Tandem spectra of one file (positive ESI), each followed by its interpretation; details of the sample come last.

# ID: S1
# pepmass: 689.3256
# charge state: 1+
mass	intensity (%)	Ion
66.0676	5.0
70.0654	60.2	C4H8N+
126.0551	8.8	C6H8NO2+
147.0765	8.0	C5H11N2O3+
213.0257	5.6	C6H5N4O5+
234.1056	12.1
234.1262	11.5
310.2122	5.5	C16H28N3O3+
331.1619	21.6
359.1721	26.8
428.2135	100.0	C18H30N5O7+
ID: C31H45N8O10+; most likely C31H44N8O10 as [M+H]+. No structure assigned. RT = 2.0 min

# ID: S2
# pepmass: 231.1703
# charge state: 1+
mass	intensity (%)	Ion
55.0547	5.8	C4H7+
72.0811	100.0	C4H10N+
73.0845	1.1
74.0241	1.6
84.0809	4.5	C5H10N+
84.9597	2.1
86.0965	21.8	C5H12N+
110.0711	1.1
116.9659	1.2
118.0864	2.0
129.1023	2.3
130.0652	3.0
132.1019	42.4	C6H14NO2+
146.0595	2.0
158.0966	20.8
168.0803	3.7
171.1491	2.1
185.0289	1.2
188.0705	5.7
208.9552	3.1
214.0864	7.1
231.1699	6.1	C11H23N2O3+ precursor
ID: C11H23N2O3+; most likely C11H22N2O3 as [M+H]+. No structure assigned. Class: Carboxylic acids and derivatives. RT = 1.8 min.
Candidates for C11H22N2O3 [M+H]+, with the chance of each: Valylleucine, CC(C)CC(NC(=O)C(N)C(C)C)C(=O)O (0.18); ValylIsoleucine, CCC(C)C(NC(=O)C(N)C(C)C)C(=O)O (0.06); something else (0.76)

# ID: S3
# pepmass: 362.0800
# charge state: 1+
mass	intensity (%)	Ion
70.0654	13.6	C4H8N+
72.0811	20.3	C4H10N+
84.0448	3.7
84.0808	4.6	C5H10N+
86.0964	25.6
118.0862	12.1
119.0897	8.8
120.0809	9.2	C8H10N+
135.0552	100.0	C7H7N2O+
136.0762	3.3
165.0117	9.6	C7H5N2OS+
168.0656	4.1	C8H10NO3+
180.0652	5.2	C9H10NO3+
181.0733	23.5	C9H11NO3+•
185.0516	3.7
197.1284	3.8
198.0754	20.0	C9H12NO4+
198.1322	12.3
210.0221	32.8	C9H8NO3S+
215.1381	8.4
216.1419	11.5
228.0327	97.7	C9H10NO4S+
ID: C16H16N3O5S+; most likely C16H15N3O5S as [M+H]+. No structure assigned. Class: Benzimidazoles. RT = 1.7 min.
Candidates for C16H15N3O5S [M+H]+, with the chance of each: COc1c(C(=O)O)cnc(CS(=O)c2nc3ccc(O)cc3[nH]2)c1C (in silico) (0.19); something else (0.81)

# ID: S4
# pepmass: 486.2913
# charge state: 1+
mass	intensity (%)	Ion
61.9444	2.4
70.0654	87.8	C4H8N+
72.0811	11.7	C4H10N+
84.0445	4.9	C4H6NO+
86.0966	22.2	C5H12N+
102.0549	4.6	C4H8NO2+
106.0307	2.5
130.0498	2.5
153.0052	2.4
157.0973	9.8	C7H13N2O2+
162.1626	2.3
185.0923	12.3	C8H13N2O3+
185.1649	13.5	C10H21N2O+
186.0920	4.6	C12H12NO+
187.1076	100.0	C8H15N2O3+
213.1615	9.3
228.1016	4.3	C14H14NO2+
229.1547	77.7	C11H21N2O3+
231.0981	2.7
256.1293	4.4	C11H18N3O4+
274.1395	24.1	C11H20N3O5+
310.1554	28.6
ID: C22H40N5O7+; most likely C22H39N5O7 as [M+H]+. No structure assigned. RT = 1.8 min.
Candidates for C22H39N5O7 [M+H]+, with the chance of each: CC(C)CC(NC(=O)C(N)C(C)C)C(=O)NC(CO)C(=O)N1CCCC1C(=O)NC(C)C(=O)O (0.11); CCC(C)C(NC(=O)C(N)C(C)C)C(=O)NC(CO)C(=O)N1CCCC1C(=O)NC(C)C(=O)O (in silico) (0.03); something else (0.86)

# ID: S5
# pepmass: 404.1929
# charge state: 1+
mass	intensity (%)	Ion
70.0654	8.1	C4H8N+
72.0811	22.6	C4H10N+
84.0807	3.7
86.0965	43.8	C5H12N+
115.0867	13.1	C5H11N2O+
130.0650	2.2
132.0805	10.5	C9H10N+
143.0815	7.2	C6H11N2O2+
144.0807	20.1	C10H10N+
159.0918	100.0	C10H11N2+
159.1129	4.1	C7H15N2O2+
160.0951	6.7
170.0599	10.7	C11H8NO+
171.1491	9.2	C9H19N2O+
187.0868	13.8	C11H11N2O+
199.1445	2.1
203.0816	4.7	C11H11N2O2+
205.1180	5.1	C8H17N2O4+
245.0919	79.2	C13H13N2O3+
246.0943	7.0
258.1234	4.6	C14H16N3O2+
262.1183	33.2	C13H16N3O3+
ID: C19H26N5O5+; most likely C19H25N5O5 as [M+H]+. No structure assigned. Class: Polypeptides. RT = 1.9 min.
Candidates for C19H25N5O5 [M+H]+, with the chance of each: CC(N)C(=O)NC(C)C(=O)NC(Cc1c[nH]c2ccccc12)C(=O)NCC(=O)O (in silico) (0.14); something else (0.86)

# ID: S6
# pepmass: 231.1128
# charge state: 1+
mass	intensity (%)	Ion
55.0547	2.6
56.9653	3.1
72.0810	47.5
74.0240	6.6	C2H4NO2+
84.0809	12.3
86.0965	65.6
116.9663	29.4
118.0862	5.3
130.0652	19.3	C9H8N+
132.1021	6.7
144.0811	7.3	C10H10N+
146.0605	13.0	C9H8NO+
154.0647	4.7	C11H8N+
158.0966	100.0	C11H12N+
159.1006	5.5
168.0810	15.2	C12H10N+
185.0287	14.5
188.0706	32.8	C11H10NO2+
207.0549	2.8
208.9545	2.7
214.0865	29.6	C13H12NO2+
231.1135	16.4	C13H15N2O2+ precursor
ID: C13H14N2O2, [M+H]+: Tetrahydroharman-3-carboxylic acid or an isomer (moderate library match). CC1NC(C(=O)O)Cc2c1[nH]c1ccccc21. RT = 1.7 min

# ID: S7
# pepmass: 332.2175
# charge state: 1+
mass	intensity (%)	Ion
70.0654	2.7
72.0811	5.9	C4H10N+
74.0603	8.7	C3H8NO+
84.0444	3.8
84.0809	2.3
86.0965	25.7	C5H12N+
101.0710	18.4	C4H9N2O+
142.1229	4.4	C8H16NO+
143.1179	5.4	C7H15N2O+
149.0599	3.9
168.1382	5.7	C10H18NO+
169.0761	9.7	C11H9N2+
170.0799	4.6
173.1285	11.5	C8H17N2O2+
186.1489	8.9	C10H20NO2+
187.1441	100.0	C9H19N2O2+
188.1478	4.2
196.1335	2.4
201.1228	3.1
215.1392	19.7	C10H19N2O3+
231.1703	4.2	C11H23N2O3+
241.0964	3.7
ID: C15H30N3O5+; most likely C15H29N3O5 as [M+H]+. No structure assigned. Class: Carboxylic acids and derivatives. RT = 1.9 min.
Candidates for C15H29N3O5 [M+H]+, with the chance of each: Thr-Leu-Val, CC(C)CC(NC(=O)C(N)C(C)O)C(=O)NC(C(=O)O)C(C)C (0.16); Thr-Ile-Val, CCC(C)C(NC(=O)C(N)C(C)O)C(=O)NC(C(=O)O)C(C)C (0.11); something else (0.73)

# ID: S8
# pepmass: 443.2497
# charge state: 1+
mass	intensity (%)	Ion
70.0654	57.3	C4H8N+
72.0810	9.1	C4H10N+
84.0445	1.5
84.0808	1.8
86.0968	6.5	C5H12N+
102.0549	1.8
116.0711	1.1
118.0866	1.4
129.1024	1.1
136.0759	4.9	C8H10NO+
169.1339	3.4
183.1128	5.7	C9H15N2O2+
187.1077	4.8	C8H15N2O3+
201.1239	10.3	C9H17N2O3+
215.1392	100.0	C10H19N2O3+
216.1433	5.7
ID: C20H35N4O7+; most likely C20H34N4O7 as [M+H]+. No structure assigned. RT = 2.0 min

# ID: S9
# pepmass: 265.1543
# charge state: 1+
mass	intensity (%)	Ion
55.0547	5.6	C4H7+
56.0499	4.8	C3H6N+
72.0810	100.0	C4H10N+
73.0844	2.7
84.0445	2.0
100.0756	30.3	C5H10NO+
103.0541	2.2
107.0492	1.6
120.0808	36.4	C8H10N+
121.0841	2.3
130.0499	9.1	C5H8NO3+
131.0490	7.4	C9H7O+
149.0598	2.7
152.0318	1.8
166.0863	32.5	C9H12NO2+
167.0898	1.6
169.0585	1.8
202.1225	16.3	C13H16NO+
248.0915	3.3
248.1280	48.4	C14H18NO3+
249.1313	4.2
265.1541	14.2	C14H21N2O3+ precursor
ID: C14H21N2O3+; most likely C14H20N2O3 as [M+H]+. No structure assigned. Class: Carboxylic acids and derivatives. RT = 1.7 min.
Candidates for C14H20N2O3 [M+H]+, with the chance of each: Valylphenylalanine, CC(C)C(N)C(=O)NC(Cc1ccccc1)C(=O)O (0.37); something else (0.63)

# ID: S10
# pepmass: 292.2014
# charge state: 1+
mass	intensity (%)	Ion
69.0702	4.2	C5H9+
70.0655	11.8	C4H8N+
72.0813	8.2	C4H10N+
84.0809	7.9	C5H10N+
86.0965	100.0	C5H12N+
87.0999	2.3
103.1230	49.0	C5H15N2+
110.0713	5.1	C5H8N3+
116.0705	1.6
120.0808	52.7	C8H10N+
129.1022	6.2	C6H13N2O+
132.1018	2.0
156.0768	5.7	C6H10N3O2+
162.0914	39.7	C10H12NO+
188.0698	2.3
190.0863	7.5	C11H12NO2+
250.1917	5.7	C14H24N3O+
250.9393	1.7
261.1266	2.4
273.1256	1.6
274.1909	4.5	C16H24N3O+
292.2014	54.4	C16H26N3O2+ precursor
ID: Best ion formula, uncertain: C16H26N3O2+. Class: Carboxylic acids and derivatives. RT = 1.9 min

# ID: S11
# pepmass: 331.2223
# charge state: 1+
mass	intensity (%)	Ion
55.0547	3.2
69.0703	1.1
70.0654	3.7
72.0811	4.6	C4H10N+
84.0809	2.3
86.0965	30.6	C5H12N+
100.0757	2.5
101.0598	9.6	C5H9O2+
112.0756	5.7	C6H10NO+
116.0706	3.0
149.0598	2.1
168.1384	27.0	C10H18NO+
173.1284	2.6
177.0499	1.8
186.1489	100.0	C10H20NO2+
187.1537	4.3
196.1335	8.6	C11H18NO2+
331.2228	29.5	C16H31N2O5+ precursor
ID: C16H31N2O5+; most likely C16H30N2O5 as [M+H]+. No structure assigned. Class: Carboxylic acids and derivatives. RT = 1.7 min

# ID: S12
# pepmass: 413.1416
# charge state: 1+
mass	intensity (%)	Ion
70.0655	14.9
72.0811	10.8
74.0604	2.7	C3H8NO+
84.0808	5.6
86.0965	12.8
110.0714	2.5
116.0706	3.3
120.0657	15.5	C4H10NO3+
133.1021	2.8
136.0618	100.0	C5H6N5+
162.0411	83.3	C6H4N5O+
247.0373	2.7
281.0986	67.2
ID: [M+H]+ of C15H20N6O8. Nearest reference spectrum N6-Threonylcarbamoyladenosine, CC(O)C(NC(=O)Nc1ncnc2c1ncn2C1OC(CO)C(O)C1O)C(=O)O; the fit is partial, so an isomer is as likely. Class: Nucleosides, nucleotides, and analogues > Purine nucleosides. RT = 1.8 min

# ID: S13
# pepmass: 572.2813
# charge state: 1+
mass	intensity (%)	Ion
70.0655	55.9	C4H8N+
84.0810	7.8	C5H10N+
86.0965	20.5	C5H12N+
110.0713	100.0	C5H8N3+
120.0812	6.6	C8H10N+
129.1022	23.3	C6H13N2O+
166.0977	19.2	C8H12N3O+
187.1078	59.0	C8H15N2O3+
193.1095	6.5
195.0880	35.6	C8H11N4O2+
212.1012	7.0
221.1037	22.8	C10H13N4O2+
229.1528	7.0
231.0978	19.8	C9H15N2O5+
239.1141	61.6	C10H15N4O3+
324.1454	41.8
334.1776	7.5
340.1768	6.3
342.1560	18.2
350.1601	17.9
368.1715	6.9
386.1832	8.7	C19H24N5O4+
ID: C27H38N7O7+; most likely C27H37N7O7 as [M+H]+. No structure assigned. Class: Polypeptides. RT = 2.0 min.
Candidates for C27H37N7O7 [M+H]+, with the chance of each: CC(NC(=O)C1CCCN1C(=O)C(Cc1ccccc1)NC(=O)C(NC(=O)C(N)Cc1cnc[nH]1)C(C)O)C(=O)O (in silico) (0.21); something else (0.79)

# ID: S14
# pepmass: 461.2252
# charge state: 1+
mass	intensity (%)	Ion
70.0654	22.0	C4H8N+
72.0810	67.1	C4H10N+
84.0449	4.8	C4H6NO+
84.0808	6.7	C5H10N+
86.0966	37.2	C5H12N+
102.0551	7.8	C4H8NO2+
118.0861	7.0	C5H12NO2+
136.0758	7.5	C8H10NO+
183.1138	31.0	C9H15N2O2+
187.1075	100.0	C8H15N2O3+
211.1103	4.5
215.1028	26.7	C9H15N2O4+
215.1376	6.1
226.1449	4.3	C12H20NO3+
229.1183	47.1	C10H17N2O4+
230.1567	6.6
243.1330	5.9
247.1281	7.5	C10H19N2O5+
389.1123	8.8
404.1305	4.5
ID: C19H33N4O9+; most likely C19H32N4O9 as [M+H]+. No structure assigned. Class: Polypeptides. RT = 1.8 min

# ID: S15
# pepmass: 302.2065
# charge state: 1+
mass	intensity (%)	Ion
55.0548	2.6
56.0500	2.3
70.0654	12.6	C4H8N+
72.0811	64.2	C4H10N+
84.0445	5.4	C4H6NO+
84.0809	11.9	C5H10N+
86.0965	30.9	C5H12N+
116.0708	4.9	C5H10NO2+
120.0807	6.2	C8H10N+
129.1023	2.5
130.0652	6.8	C9H8N+
132.1019	12.5	C6H14NO2+
135.0553	8.8	C7H7N2O+
136.0755	2.4
143.1179	100.0	C7H15N2O+
144.1212	1.9
154.0864	3.0
157.1336	2.0
158.0972	2.4
168.0475	15.8
171.1127	31.2	C8H15N2O2+
269.1159	4.3
ID: C14H28N3O4+; most likely C14H27N3O4 as [M+H]+. No structure assigned. RT = 1.9 min.
Candidates for C14H27N3O4 [M+H]+, with the chance of each: Ala-Val-Ile, CCC(C)C(NC(=O)C(NC(=O)C(C)N)C(C)C)C(=O)O (0.17); Ala-Val-Leu, CC(C)CC(NC(=O)C(NC(=O)C(C)N)C(C)C)C(=O)O (0.12); something else (0.71)

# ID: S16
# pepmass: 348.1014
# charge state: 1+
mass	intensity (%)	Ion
70.0654	3.5
72.0810	3.9
84.0809	1.9
86.0965	6.5
121.0887	9.5
135.0553	16.7	C7H7N2O+
136.0601	3.0
136.0757	7.7	C8H10NO+
138.0916	1.7	C8H12NO+
146.1177	1.7
152.0708	38.1	C8H10NO2+
153.0743	1.8
165.0117	3.4	C7H5N2OS+
166.0862	4.3	C9H12NO2+
167.0942	34.1	C9H13NO2+•
168.0973	1.6
182.0813	3.1	C9H12NO3+
184.0969	12.8	C9H14NO3+
196.0428	30.7	C9H10NO2S+
197.0491	4.1
214.0534	100.0	C9H12NO3S+
215.0568	6.2
ID: Level 3: related to the [M+H]+ ion of 5-hydroxyomeprazole, COc1ccc2[nH]c(S(=O)Cc3ncc(CO)c(OC)c3C)nc2c1, with -CH2 (-14.0157 Da). So [M+H]+ of C16H17N3O4S. Reads as one CH2 fewer (demethylated form or lower homolog). RT = 2.0 min

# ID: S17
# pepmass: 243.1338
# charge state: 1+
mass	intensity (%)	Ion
69.0702	10.4	C5H9+
72.0810	1.1
83.0605	6.5	C4H7N2+
84.0445	22.6	C4H6NO+
86.0965	2.8
97.0648	4.9	C6H9O+
101.0710	5.0	C4H9N2O+
102.0549	1.5
114.0914	13.8	C6H12NO+
129.0659	17.8	C5H9N2O2+
130.0499	100.0	C5H8NO3+
131.0533	2.6
147.0764	15.9	C5H11N2O3+
197.1283	2.1
225.1236	2.2
226.1076	2.4
243.1340	1.8	C11H19N2O4+ precursor
ID: C11H19N2O4+; most likely C11H18N2O4 as [M+H]+. No structure assigned. Class: Carboxylic acids and derivatives. RT = 1.7 min

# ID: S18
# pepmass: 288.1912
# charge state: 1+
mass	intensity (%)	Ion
69.0702	2.0
70.0655	2.4
72.0810	21.4	C4H10N+
75.0555	12.6	C2H7N2O+
84.0809	1.6
86.0965	39.3	C5H12N+
90.9766	2.4
116.0705	2.9
118.0863	7.0	C5H12NO2+
123.0551	9.7	C6H7N2O+
129.1022	38.9	C6H13N2O+
130.0501	1.8
132.1019	7.9	C6H14NO2+
143.1179	100.0	C7H15N2O+
144.1217	4.7
157.0971	8.2	C7H13N2O2+
157.1332	2.3
171.1128	19.8	C8H15N2O2+
225.0914	5.1
237.9089	1.3
270.0731	2.3
271.0971	1.6
ID: C13H26N3O4+; most likely C13H25N3O4 as [M+H]+. No structure assigned. RT = 1.7 min.
Candidates for C13H25N3O4 [M+H]+, with the chance of each: Gly-Ile-Val, CCC(C)C(NC(=O)CN)C(=O)NC(C(=O)O)C(C)C (0.23); Gly-Leu-Val, CC(C)CC(NC(=O)CN)C(=O)NC(C(=O)O)C(C)C (0.07); something else (0.70)

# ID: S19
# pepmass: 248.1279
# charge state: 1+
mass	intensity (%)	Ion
70.0655	10.7	C4H8N+
72.0812	10.4	C4H10N+
84.0445	16.0	C4H6NO+
84.0810	13.8	C5H10N+
84.9597	5.6
86.0965	100.0	C5H12N+
88.0392	4.8	C3H6NO2+
89.0234	5.5	C3H5O3+
103.0543	11.7	C8H7+
110.0712	10.6
116.0343	4.1	C4H6NO3+
120.0809	18.6	C8H10N+
130.0497	25.3	C5H8NO3+
131.0490	23.1	C9H7O+
132.1021	15.8	C6H14NO2+
136.0756	4.3	C8H10NO+
149.0596	4.9	C9H9O2+
156.1022	10.5	C8H14NO2+
192.9111	10.0
202.1069	25.8
202.1232	34.5	C13H16NO+
248.1275	70.2	C14H18NO3+ precursor
ID: Ion formula C14H18NO3+; adduct and structure open. Class: Carboxylic acids and derivatives. RT = 1.7 min

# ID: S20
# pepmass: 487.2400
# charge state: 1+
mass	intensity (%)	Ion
70.0654	88.7	C4H8N+
71.0684	3.6
72.0809	3.8
83.0606	2.9
84.0444	12.2	C4H6NO+
86.0964	14.9	C5H12N+
102.0550	3.6
157.0969	4.4	C7H13N2O2+
167.0802	2.7
183.1495	4.0	C10H19N2O+
185.0932	3.0
185.1647	3.0
186.0906	3.5
187.1076	26.2	C8H15N2O3+
195.0769	2.8
212.1021	3.3
229.1547	100.0	C11H21N2O3+
230.1580	6.0
231.0976	2.8
310.1541	15.3	C18H20N3O2+
311.1575	3.4
375.3233	3.5
ID: C21H35N4O9+; most likely C21H34N4O9 as [M+H]+. No structure assigned. Class: Polypeptides. RT = 1.7 min.
Candidates for C21H34N4O9 [M+H]+, with the chance of each: CCC(C)C(NC(=O)C1CCCN1C(=O)C(CCC(=O)O)NC(=O)C(N)CCC(=O)O)C(=O)O (in silico) (0.06); CC(C)CC(NC(=O)C1CCCN1C(=O)C(CCC(=O)O)NC(=O)C(N)CCC(=O)O)C(=O)O (in silico) (0.05); something else (0.89)

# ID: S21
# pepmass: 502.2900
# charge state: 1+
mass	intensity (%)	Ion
70.0654	83.2	C4H8N+
72.0810	48.7	C4H10N+
74.0602	13.5	C3H8NO+
84.0445	10.5	C4H6NO+
86.0965	56.0	C5H12N+
110.0713	31.8	C5H8N3+
116.0705	5.0	C5H10NO2+
129.1022	12.8	C6H13N2O+
147.0763	5.3	C5H11N2O3+
157.0970	10.8	C7H13N2O2+
166.0973	4.4	C8H12N3O+
173.1288	14.3	C8H17N2O2+
183.1128	20.0	C9H15N2O2+
185.0920	10.0	C8H13N2O3+
187.1077	9.4	C8H15N2O3+
203.1027	100.0	C8H15N2O4+
215.1397	4.6	C10H19N2O3+
217.1187	5.8	C9H17N2O4+
239.1140	10.4	C10H15N4O3+
268.1295	5.0	C12H18N3O4+
282.1808	11.4	C14H24N3O3+
285.1316	4.0
ID: C22H40N5O8+; most likely C22H39N5O8 as [M+H]+. No structure assigned. RT = 2.0 min

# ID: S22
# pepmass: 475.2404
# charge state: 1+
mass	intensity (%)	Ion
70.0655	5.8	C4H8N+
72.0810	61.0	C4H10N+
84.0443	21.9	C4H6NO+
84.0807	6.0	C5H10N+
86.0965	45.6	C5H12N+
102.0549	39.8	C4H8NO2+
118.0863	20.3	C5H12NO2+
130.0498	4.0	C5H8NO3+
138.0906	5.4	C8H12NO+
148.0603	5.9	C5H10NO4+
183.1127	82.8	C9H15N2O2+
184.1165	3.5
197.1292	3.1
201.1234	60.1	C9H17N2O3+
202.1268	3.5
211.1076	21.4	C10H15N2O3+
215.1397	5.1	C10H19N2O3+
229.1184	100.0	C10H17N2O4+
230.1212	5.4
247.1288	19.6	C10H19N2O5+
249.1078	5.3	C9H17N2O6+
358.1603	3.7
ID: C20H35N4O9+; most likely C20H34N4O9 as [M+H]+. No structure assigned. Class: Polypeptides. RT = 1.7 min.
Candidates for C20H34N4O9 [M+H]+, with the chance of each: CC(C)C(NC(=O)C(CCC(=O)O)NC(=O)C(NC(=O)C(N)CCC(=O)O)C(C)C)C(=O)O (in silico) (0.13); something else (0.87)

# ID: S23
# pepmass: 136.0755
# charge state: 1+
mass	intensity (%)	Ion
55.9350	5.2
56.9653	40.4
62.0781	3.2
69.0702	25.4	C5H9+
79.0181	28.9	C5H3O+
79.0539	3.9
80.0495	5.5	C5H6N+
84.9598	6.4
88.0233	23.9
91.0543	100.0	C7H7+
92.0576	4.8
97.9910	6.9
107.0487	5.4	C7H7O+
108.0445	26.9	C6H6NO+
108.0806	3.7
109.0889	3.8
116.0018	6.6
118.0650	4.1	C8H8N+
119.0493	53.5	C8H7O+
125.9612	4.2
128.9857	4.1
136.0757	67.4	C8H10NO+ precursor
ID: Ion formula C8H10NO+; adduct and structure open. Possibly formed in the source. RT = 1.8 min

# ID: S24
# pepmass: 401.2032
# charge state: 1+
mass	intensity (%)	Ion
70.0654	100.0	C4H8N+
72.0810	3.9
74.0604	2.1
84.0808	3.5
86.0965	17.6	C5H12N+
90.9068	2.2
110.0713	4.1	C5H8N3+
124.0708	2.1
127.0496	2.5
136.0754	3.8
145.0592	2.2
155.0815	2.3
159.1130	4.7	C7H15N2O2+
161.9813	2.3
172.0706	2.3
187.1070	8.1	C8H15N2O3+
209.0194	2.3
215.1394	48.5	C10H19N2O3+
224.1026	5.1	C10H14N3O3+
229.1548	49.7	C11H21N2O3+
270.1069	3.6
373.1059	2.6
ID: C17H29N4O7+; most likely C17H28N4O7 as [M+H]+. No structure assigned. RT = 1.8 min.
Candidates for C17H28N4O7 [M+H]+, with the chance of each: CCC(C)C(NC(=O)C1CCCN1C(=O)CNC(=O)C(N)CC(=O)O)C(=O)O (in silico) (0.09); CC(C)CC(NC(=O)C1CCCN1C(=O)CNC(=O)C(N)CC(=O)O)C(=O)O (in silico) (0.04); something else (0.87)

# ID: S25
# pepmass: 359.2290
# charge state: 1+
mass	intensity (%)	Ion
70.0654	17.4	C4H8N+
72.0810	86.6	C4H10N+
83.0604	21.2	C4H7N2+
84.0445	24.8	C4H6NO+
86.0965	80.7	C5H12N+
101.0710	10.6	C4H9N2O+
116.0706	28.4	C5H10NO2+
118.0862	100.0	C5H12NO2+
129.0658	18.6	C5H9N2O2+
132.1018	26.1	C6H14NO2+
141.0658	11.5	C6H9N2O2+
169.1335	8.3	C9H17N2O+
183.1128	24.4	C9H15N2O2+
196.1444	91.5	C10H18N3O+
197.1286	70.9	C10H17N2O2+
201.1235	20.9	C9H17N2O3+
214.1552	34.2	C10H20N3O2+
215.1391	10.7	C10H19N2O3+
224.1396	32.1	C11H18N3O2+
225.1229	9.7	C11H17N2O3+
242.1496	13.3	C11H20N3O3+
341.2188	41.7	C16H29N4O4+
ID: Best ion formula, uncertain: C16H31N4O5+. This ion alone may not settle the call. RT = 1.9 min

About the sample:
Organism: Homo sapiens
Acquired on: Q Exactive
Preparation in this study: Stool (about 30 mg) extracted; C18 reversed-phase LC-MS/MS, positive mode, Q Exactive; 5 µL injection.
Sample metadata: material: feces; method: C18 reversed-phase, positive mode, Q Exactive; clinical group: inflammatory bowel disease
Dataset: SEED - Hyperbaric
Keywords: stool
Repository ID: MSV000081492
